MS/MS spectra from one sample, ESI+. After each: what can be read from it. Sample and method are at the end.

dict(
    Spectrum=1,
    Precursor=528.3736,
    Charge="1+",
    peak_list=[(57.0704, 2.5), (59.0495, 14.0, "C3H7O+"), (73.0287, 3.0), (81.0701, 2.7), (87.0441, 5.2, "C4H7O2+"), (87.0805, 9.9, "C5H11O+"), (89.0597, 22.9, "C4H9O2+"), (133.0858, 10.9), (145.1223, 3.8), (177.1121, 2.8), (185.1536, 100.0, "C11H21O2+"), (186.1570, 5.6), (309.1287, 2.6), (357.1475, 4.6)]
)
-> Ion C25H54NO10+, likely [M+NH4]+ of C25H50O10; structure open. Confidence 0.98. tR 334 s.
Chance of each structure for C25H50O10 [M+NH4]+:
CCCCCCCCC(=O)OCCOCCOCCOCCOCCOCCOCCOCCO: 0.44
none of these: 0.56

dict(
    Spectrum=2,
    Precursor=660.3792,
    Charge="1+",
    peak_list=[(59.0496, 3.2), (87.0441, 8.3, "C4H7O2+"), (89.0597, 22.7, "C4H9O2+"), (97.1012, 3.9), (103.0390, 20.0, "C4H7O3+"), (103.0754, 4.6, "C5H11O2+"), (125.0961, 4.6, "C8H13O+"), (133.0859, 12.2), (177.1122, 3.7), (215.1280, 100.0, "C11H19O4+"), (216.1312, 4.9), (259.1537, 13.5, "C13H23O5+"), (303.1794, 6.2, "C15H27O6+"), (660.3707, 6.9)]
)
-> Ion C29H58NO15+, likely [M+NH4]+ of C29H54O15; structure open. Class: Carboxylic acids and derivatives. Confidence 0.98. tR 250 s.
Chance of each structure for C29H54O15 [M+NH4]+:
O=C(O)CCCCCCCC(=O)OCCOCCOCCOCCOCCOCCOCCOCCOCCOCC(=O)O (in silico): 0.22
none of these: 0.78

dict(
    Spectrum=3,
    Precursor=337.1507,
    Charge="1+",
    peak_list=[(87.0554, 17.3, "C3H7N2O+"), (115.0503, 27.2, "C4H7N2O2+"), (120.0808, 100.0, "C8H10N+"), (121.0839, 5.0), (127.0502, 18.5, "C5H7N2O2+"), (166.0864, 92.9, "C9H12NO2+"), (172.0719, 12.2, "C6H10N3O3+"), (177.1024, 30.7), (223.1080, 51.0, "C11H15N2O3+"), (290.1128, 4.7, "C14H16N3O4+"), (290.8963, 9.9), (308.9080, 9.1), (318.9036, 4.2), (319.1426, 7.3)]
)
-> Ion C15H21N4O5+, likely [M+H]+ of C15H20N4O5; structure open. Class: Polypeptides. Confidence 0.95. tR 60 s.
Chance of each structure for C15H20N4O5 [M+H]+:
NCC(=O)NCC(=O)NCC(=O)NC(Cc1ccccc1)C(=O)O (in silico): 0.22
none of these: 0.78

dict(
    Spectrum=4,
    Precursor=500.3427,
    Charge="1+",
    peak_list=[(59.0496, 5.0, "C3H7O+"), (73.0286, 3.2), (85.0649, 7.2, "C5H9O+"), (87.0441, 13.4, "C4H7O2+"), (89.0597, 30.3, "C4H9O2+"), (129.0909, 5.9, "C7H13O2+"), (133.0859, 15.9), (135.0909, 5.9), (143.1066, 3.0), (157.1224, 100.0, "C9H17O2+"), (158.1258, 4.4), (177.1122, 4.6), (225.1850, 4.3, "C14H25O2+"), (226.1883, 4.8)]
)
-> Ion C23H50NO10+, likely [M+NH4]+ of C23H46O10; structure open. Confidence 0.96. tR 289 s.
Chance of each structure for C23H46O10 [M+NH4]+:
CCCCCCC(=O)OCCOCCOCCOCCOCCOCCOCCOCCO: 0.43
none of these: 0.57

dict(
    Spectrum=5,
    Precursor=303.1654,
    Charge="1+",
    peak_list=[(72.0810, 8.9, "C4H10N+"), (84.0809, 9.5, "C5H10N+"), (86.0965, 100.0, "C5H12N+"), (87.0553, 26.4, "C3H7N2O+"), (102.0914, 44.2, "C5H12NO+"), (115.0502, 35.9, "C4H7N2O2+"), (123.1169, 11.3, "C9H15+"), (127.0503, 32.9, "C5H7N2O2+"), (132.1019, 77.2, "C6H14NO2+"), (143.1180, 58.9, "C7H15N2O+"), (159.1129, 27.1, "C7H15N2O2+"), (172.0717, 22.0, "C6H10N3O3+"), (189.1234, 81.1, "C8H17N2O3+"), (285.1561, 12.7, "C12H21N4O4+")]
)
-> Ion C12H23N4O5+, likely [M+H]+ of C12H22N4O5; structure open. Class: Polypeptides. Confidence 0.99. tR 45 s.
Chance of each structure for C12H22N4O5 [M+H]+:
CC(C)CC(NC(=O)CNC(=O)CNC(=O)CN)C(=O)O: 0.13
none of these: 0.87

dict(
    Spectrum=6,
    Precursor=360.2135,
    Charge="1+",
    peak_list=[(70.0654, 8.6, "C4H8N+"), (72.0810, 44.2, "C4H10N+"), (84.0444, 6.7, "C4H6NO+"), (86.0965, 100.0, "C5H12N+"), (102.0550, 19.3, "C4H8NO2+"), (110.0713, 8.2, "C5H8N3+"), (118.0862, 7.2, "C5H12NO2+"), (183.1128, 15.2, "C9H15N2O2+"), (197.1286, 11.5, "C10H17N2O2+"), (201.1232, 22.8, "C9H17N2O3+"), (215.1392, 50.3, "C10H19N2O3+"), (229.1183, 33.7, "C10H17N2O4+"), (243.1338, 39.1, "C11H19N2O4+"), (275.1100, 4.3)]
)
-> Ion C16H30N3O6+, likely [M+H]+ of C16H29N3O6; structure open. Confidence 0.99. tR 145 s.
Chance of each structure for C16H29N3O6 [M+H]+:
Ile-Glu-Val, CCC(C)C(N)C(=O)NC(CCC(=O)O)C(=O)NC(C(=O)O)C(C)C: 0.43
Leu-Glu-Val, CC(C)CC(N)C(=O)NC(CCC(=O)O)C(=O)NC(C(=O)O)C(C)C: 0.09
none of these: 0.48

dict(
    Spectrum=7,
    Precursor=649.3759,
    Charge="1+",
    peak_list=[(59.0496, 7.0, "C3H7O+"), (73.0286, 10.3, "C3H5O2+"), (73.0651, 3.3, "C4H9O+"), (87.0441, 14.7, "C4H7O2+"), (89.0597, 47.9, "C4H9O2+"), (102.0677, 4.6), (133.0859, 23.3), (177.1121, 9.1), (275.1096, 6.7, "C10H20NaO7+"), (305.1564, 3.3, "C12H26NaO7+"), (319.1366, 4.7, "C12H24NaO8+"), (363.1611, 3.3, "C14H28NaO9+"), (591.3735, 3.8), (649.3759, 100.0, "precursor")]
)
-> Ion C30H58NaO13+, likely [M+Na]+ of C30H58O13; structure open. Confidence 0.96. tR 357 s.
Chance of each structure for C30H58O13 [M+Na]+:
CCCCCCCCCC(=O)OCCOCCOCCOCCOCCOCCOCCOCCOCCOCC(=O)O: 0.49
none of these: 0.51

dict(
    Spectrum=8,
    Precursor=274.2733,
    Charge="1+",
    peak_list=[(57.0703, 2.7, "C4H9+"), (70.0654, 3.3), (71.0857, 1.5, "C5H11+"), (72.0446, 2.7), (85.1011, 0.9, "C6H13+"), (88.0756, 8.2), (102.0913, 2.7), (106.0862, 6.4), (184.2057, 3.3, "C12H26N+"), (212.2007, 20.5, "C13H26NO+"), (213.2040, 2.0), (246.2423, 2.0, "C14H32NO2+"), (256.2632, 6.1, "C16H34NO+"), (274.2736, 100.0, "precursor")]
)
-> Composition C16H36NO2+; not identified further. Class: Fatty Acyls. Confidence 1.00. tR 330 s.

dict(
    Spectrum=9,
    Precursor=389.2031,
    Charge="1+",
    peak_list=[(84.0445, 87.0, "C4H6NO+"), (86.0965, 98.4, "C5H12N+"), (89.0597, 91.4, "C4H9O2+"), (102.0549, 30.5, "C4H8NO2+"), (129.0657, 63.4, "C5H9N2O2+"), (132.1019, 100.0, "C6H14NO2+"), (133.0859, 59.9), (195.0763, 26.3, "C9H11N2O3+"), (197.1282, 19.2, "C10H17N2O2+"), (212.1030, 48.5, "C9H14N3O3+"), (240.0980, 49.5, "C10H14N3O4+"), (241.0806, 23.7, "C10H13N2O5+"), (258.1077, 18.8, "C10H16N3O5+"), (371.1918, 27.2, "C16H27N4O6+")]
)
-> Ion C16H29N4O7+, likely [M+H]+ of C16H28N4O7; structure open. Class: Carboxylic acids and derivatives. Confidence 0.95. tR 58 s.
Chance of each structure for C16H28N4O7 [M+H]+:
Gln-Glu-Leu, CC(C)CC(NC(=O)C(CCC(=O)O)NC(=O)C(N)CCC(N)=O)C(=O)O: 0.34
Gln-Glu-Ile, CCC(C)C(NC(=O)C(CCC(=O)O)NC(=O)C(N)CCC(N)=O)C(=O)O: 0.09
Glu-Gln-Leu, CC(C)CC(NC(=O)C(CCC(N)=O)NC(=O)C(N)CCC(=O)O)C(=O)O: 0.08
none of these: 0.49

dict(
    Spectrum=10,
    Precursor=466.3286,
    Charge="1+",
    peak_list=[(69.0701, 3.2), (84.0808, 10.0, "C5H10N+"), (95.0854, 3.2), (155.0102, 8.6, "C3H8O5P+"), (205.1949, 3.6), (227.2004, 4.2, "C14H27O2+"), (294.3147, 100.0, "C20H40N+"), (295.3178, 8.3), (312.3250, 47.4, "C20H42NO+"), (313.3287, 4.1), (392.2924, 5.6, "C20H43NO4P+"), (407.2393, 4.5), (448.3182, 18.5, "C23H47NO5P+"), (466.3294, 20.5, "precursor")]
)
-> Ion C23H49NO6P+, likely [M+H]+ of C23H48NO6P; structure open. Class: Glycerophospholipids. Confidence 0.95. tR 417 s.

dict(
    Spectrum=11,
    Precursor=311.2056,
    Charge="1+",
    peak_list=[(70.0653, 4.8), (73.0286, 7.9, "C3H5O2+"), (73.0651, 4.7, "C4H9O+"), (84.0808, 4.7), (86.0966, 3.5), (87.0440, 8.6, "C4H7O2+"), (89.0597, 100.0, "C4H9O2+"), (133.0859, 52.8), (177.1125, 5.1), (239.1489, 11.7, "C10H23O6+"), (260.9332, 4.0), (270.9184, 3.8), (287.9326, 4.4), (288.9278, 19.6)]
)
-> Composition C14H31O7+; not identified further. This ion alone may not settle the call. Confidence 0.93. tR 159 s.

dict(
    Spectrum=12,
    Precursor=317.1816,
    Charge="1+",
    peak_list=[(75.0555, 26.7, "C2H7N2O+"), (86.0965, 100.0, "C5H12N+"), (87.0442, 65.5, "C4H7O2+"), (102.0550, 21.1, "C4H8NO2+"), (116.0706, 30.1, "C5H10NO2+"), (129.1019, 22.4, "C6H13N2O+"), (132.1019, 42.7, "C6H14NO2+"), (141.0658, 69.6, "C6H9N2O2+"), (143.1179, 25.1, "C7H15N2O+"), (158.0924, 25.6, "C6H12N3O2+"), (159.0765, 48.1, "C6H11N2O3+"), (169.0611, 23.7, "C7H9N2O3+"), (186.0870, 32.1, "C7H12N3O3+"), (187.0715, 28.6, "C7H11N2O4+")]
)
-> Ion C13H25N4O5+, likely [M+H]+ of C13H24N4O5; structure open. Confidence 0.92. tR 45 s.

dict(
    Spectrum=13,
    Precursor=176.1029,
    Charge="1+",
    peak_list=[(60.0560, 37.9), (70.0654, 100.0, "C4H8N+"), (71.0687, 5.5), (72.0810, 20.4), (84.0809, 10.9), (113.0709, 51.7, "C5H9N2O+"), (114.0550, 11.3, "C5H8NO2+"), (115.0866, 18.2, "C5H11N2O+"), (116.0706, 45.6, "C5H10NO2+"), (130.0863, 9.8), (130.0975, 16.7, "C5H12N3O+"), (158.0925, 11.5), (159.0765, 72.3, "C6H11N2O3+"), (176.1033, 5.4, "precursor")]
)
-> Formula C6H13N3O3, ion [M+H]+. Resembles Citrulline (NC(=O)NCCCC(N)C(=O)O) but not peak for peak; possibly an isomer. (Organic acids and derivatives > Carboxylic acids and derivatives). tR 20 s.

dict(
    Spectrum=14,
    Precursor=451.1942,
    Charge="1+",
    peak_list=[(81.0039, 2.7), (87.0440, 3.4), (89.0597, 100.0, "C4H9O2+"), (124.9999, 99.7, "C2H6O4P+"), (133.0862, 39.4), (169.0266, 26.4, "C4H10O5P+"), (177.1123, 7.1), (213.0518, 5.8, "C6H14O6P+"), (301.1029, 3.7), (363.1632, 4.8, "C16H27O9+"), (377.3067, 3.5), (451.1914, 27.1, "precursor")]
)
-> Ion C16H36O12P+, likely [M+H]+ of C16H35O12P; structure open. Class: Organic phosphoric acids and derivatives. Confidence 0.93. tR 97 s.
Chance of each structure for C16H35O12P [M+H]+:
O=P(O)(O)OCCOCCOCCOCCOCCOCCOCCOCCO (in silico): 0.10
O=P(O)(OCCOCCOCCOCCO)OCCOCCOCCOCCO (in silico): 0.06
none of these: 0.84

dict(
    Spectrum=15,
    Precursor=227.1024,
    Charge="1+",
    peak_list=[(70.0654, 31.8, "C4H8N+"), (83.0605, 5.9, "C4H7N2+"), (84.0445, 51.8, "C4H6NO+"), (84.0809, 4.2, "C5H10N+"), (87.0441, 6.0, "C4H7O2+"), (103.0390, 6.7, "C4H7O3+"), (110.0713, 31.1), (114.0663, 16.4), (116.0706, 100.0, "C5H10NO2+"), (163.0968, 6.5), (181.0967, 13.1, "C9H13N2O2+"), (209.0890, 8.5), (209.1278, 6.6), (227.1014, 27.2, "precursor")]
)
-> Composition C10H15N2O4+; not identified further. Class: Carboxylic acids and derivatives. Confidence 1.00. tR 22 s.

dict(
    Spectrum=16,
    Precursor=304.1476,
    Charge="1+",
    peak_list=[(70.0654, 17.6, "C4H8N+"), (72.0810, 57.7, "C4H10N+"), (75.0555, 17.9, "C2H7N2O+"), (84.0445, 17.9, "C4H6NO+"), (86.0965, 95.4, "C5H12N+"), (102.0551, 23.4, "C4H8NO2+"), (118.0862, 30.5, "C5H12NO2+"), (129.1022, 34.4, "C6H13N2O+"), (141.0658, 48.9, "C6H9N2O2+"), (143.1180, 100.0, "C7H15N2O+"), (159.0766, 51.6, "C6H11N2O3+"), (171.1128, 17.8, "C8H15N2O2+"), (187.0715, 34.0, "C7H11N2O4+"), (201.1232, 18.8, "C9H17N2O3+")]
)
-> Ion C12H22N3O6+, likely [M+H]+ of C12H21N3O6; structure open. Confidence 0.97. tR 27 s.

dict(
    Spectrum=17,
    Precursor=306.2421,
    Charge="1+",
    peak_list=[(55.0548, 1.1, "C4H7+"), (57.0703, 1.1, "C4H9+"), (67.0546, 1.1, "C5H7+"), (69.0702, 2.2, "C5H9+"), (80.0496, 26.6, "C5H6N+"), (81.0701, 1.2, "C6H9+"), (83.0855, 1.4, "C6H11+"), (95.0855, 2.1, "C7H11+"), (97.1013, 1.1, "C7H13+"), (109.1012, 2.4, "C8H13+"), (149.0960, 0.9), (169.1588, 1.4, "C11H21O+"), (214.2164, 1.3, "C13H28NO+"), (306.2418, 100.0, "precursor")]
)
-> Composition C19H32NO2+; not identified further. Confidence 1.00. tR 285 s.

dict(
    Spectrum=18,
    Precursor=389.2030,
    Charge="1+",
    peak_list=[(84.0445, 32.2, "C4H6NO+"), (86.0965, 52.1, "C5H12N+"), (89.0597, 36.3, "C4H9O2+"), (101.0710, 12.4, "C4H9N2O+"), (102.0549, 18.7, "C4H8NO2+"), (120.0808, 66.6, "C8H10N+"), (129.0658, 12.5, "C5H9N2O2+"), (130.0499, 77.9, "C5H8NO3+"), (133.0859, 23.1), (147.0764, 100.0, "C5H11N2O3+"), (166.0863, 50.0, "C9H12NO2+"), (197.1285, 29.4, "C10H17N2O2+"), (215.1394, 33.1, "C10H19N2O3+"), (269.1100, 12.4, "C7H17N4O7+")]
)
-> Ion C16H29N4O7+, likely [M+H]+ of C16H28N4O7; structure open. Class: Polypeptides. Confidence 0.93. tR 28 s.
Chance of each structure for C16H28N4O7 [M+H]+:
Glu-Leu-Gln, CC(C)CC(NC(=O)C(N)CCC(=O)O)C(=O)NC(CCC(N)=O)C(=O)O: 0.15
none of these: 0.85

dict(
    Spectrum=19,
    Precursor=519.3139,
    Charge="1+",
    peak_list=[(67.0545, 3.6, "C5H7+"), (73.0287, 9.0, "C3H5O2+"), (81.0700, 3.6, "C6H9+"), (87.0440, 16.0, "C4H7O2+"), (89.0597, 52.5, "C4H9O2+"), (109.1013, 4.4, "C8H13+"), (130.0863, 4.5), (133.0859, 26.8), (163.0759, 4.2, "C10H11O2+"), (177.1124, 7.2), (429.2823, 6.9), (447.2927, 42.9), (448.2972, 4.4), (519.3146, 100.0, "precursor")]
)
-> Ion C24H48NaO10+, likely [M+Na]+ of C24H48O10; structure open. Confidence 0.91. tR 273 s.
Chance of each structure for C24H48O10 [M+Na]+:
CCCCCCCOCCOCCOCCOCCOCCOCCOCCOCCC(=O)O: 0.28
CCCCCCCCCCCC(=O)OCC(O)COCC(O)COCC(O)COCC(O)CO: 0.05
CCCCCCC(OCC(O)CO)C(O)C(O)C(CCCCCCCC(=O)O)OCC(O)CO: 0.04
none of these: 0.63

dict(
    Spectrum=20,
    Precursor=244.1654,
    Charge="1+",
    peak_list=[(70.0654, 17.5, "C4H8N+"), (84.0445, 10.3, "C4H6NO+"), (84.0809, 100.0, "C5H10N+"), (86.0965, 7.1, "C5H12N+"), (101.1074, 12.3, "C5H13N2+"), (116.0706, 36.2, "C5H10NO2+"), (129.1022, 15.8, "C6H13N2O+"), (147.1128, 10.0, "C6H15N2O2+"), (181.0971, 5.2), (209.1282, 5.1, "C11H17N2O2+"), (226.1555, 5.7, "C11H20N3O2+"), (227.1029, 19.1), (227.1378, 7.0, "C11H19N2O3+"), (244.1661, 22.9, "precursor")]
)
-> Level 3: C11H21N3O3 | [M+H]+ | Lysylproline or isomer | NCCCCC(N)C(=O)N1CCCC1C(=O)O. Compound class: Organic acids and derivatives / Carboxylic acids and derivatives. tR 25 s.

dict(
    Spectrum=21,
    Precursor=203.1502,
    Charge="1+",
    peak_list=[(60.0448, 19.1, "C2H6NO+"), (70.0654, 40.4, "C4H8N+"), (71.0606, 8.7, "C3H7N2+"), (84.0809, 9.7, "C5H10N+"), (85.0285, 25.5, "C4H5O2+"), (86.0965, 31.3, "C5H12N+"), (88.0870, 14.2, "C3H10N3+"), (100.0757, 45.2, "C5H10NO+"), (102.0913, 20.1, "C5H12NO+"), (115.0866, 8.3, "C5H11N2O+"), (116.0706, 100.0, "C5H10NO2+"), (158.1289, 11.1, "C7H16N3O+"), (172.1081, 13.6, "C7H14N3O2+"), (203.1528, 28.7)]
)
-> Ion C8H19N4O2+, likely [M+H]+ of C8H18N4O2; structure open. Class: Carboxylic acids and derivatives. Confidence 0.93. tR 21 s.
Chance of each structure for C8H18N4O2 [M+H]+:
Symmetric dimethylarginine, CN=C(NC)NCCCC(N)C(=O)O: 0.24
none of these: 0.76

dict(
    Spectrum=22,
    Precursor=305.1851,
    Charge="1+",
    peak_list=[(83.0856, 1.8), (95.0855, 4.6, "C7H11+"), (108.0807, 4.2, "C7H10N+"), (120.0807, 3.4), (121.0888, 1.5), (124.0756, 4.5, "C7H10NO+"), (126.0914, 2.9), (138.0913, 11.5, "C8H12NO+"), (166.0863, 16.3, "C9H12NO2+"), (168.1017, 2.9), (180.1019, 100.0, "C10H14NO2+"), (181.1053, 4.8), (245.1646, 10.0, "C15H21N2O+"), (305.1855, 5.1, "precursor")]
)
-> Composition C17H25N2O3+; not identified further. Confidence 0.98. tR 204 s.

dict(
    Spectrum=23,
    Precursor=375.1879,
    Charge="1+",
    peak_list=[(70.0655, 47.3, "C4H8N+"), (84.0444, 41.6, "C4H6NO+"), (86.0965, 100.0, "C5H12N+"), (87.0553, 52.5, "C3H7N2O+"), (102.0549, 95.5, "C4H8NO2+"), (132.1018, 61.6, "C6H14NO2+"), (181.0611, 42.6, "C8H9N2O3+"), (185.0555, 27.6, "C7H9N2O4+"), (199.0716, 47.6, "C8H11N2O4+"), (213.1233, 27.6, "C10H17N2O3+"), (216.0979, 81.6, "C8H14N3O4+"), (226.0827, 42.5, "C9H12N3O4+"), (243.1336, 26.8, "C11H19N2O4+"), (244.0927, 64.4, "C9H14N3O5+")]
)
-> Ion C15H27N4O7+, likely [M+H]+ of C15H26N4O7; structure open. Confidence 0.97. tR 59 s.
Chance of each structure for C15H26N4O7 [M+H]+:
Asn-Glu-Ile, CCC(C)C(NC(=O)C(CCC(=O)O)NC(=O)C(N)CC(N)=O)C(=O)O: 0.09
Asn-Glu-Leu, CC(C)CC(NC(=O)C(CCC(=O)O)NC(=O)C(N)CC(N)=O)C(=O)O: 0.06
none of these: 0.85

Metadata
Species: Homo sapiens
Acquired on: Q Exactive
Study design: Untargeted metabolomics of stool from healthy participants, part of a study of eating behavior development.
Extract: ethanol-water (9:1)
Clinical group: healthy
Material: stool
Method: C18 RP-UHPLC, Q Exactive, positive mode
Dataset: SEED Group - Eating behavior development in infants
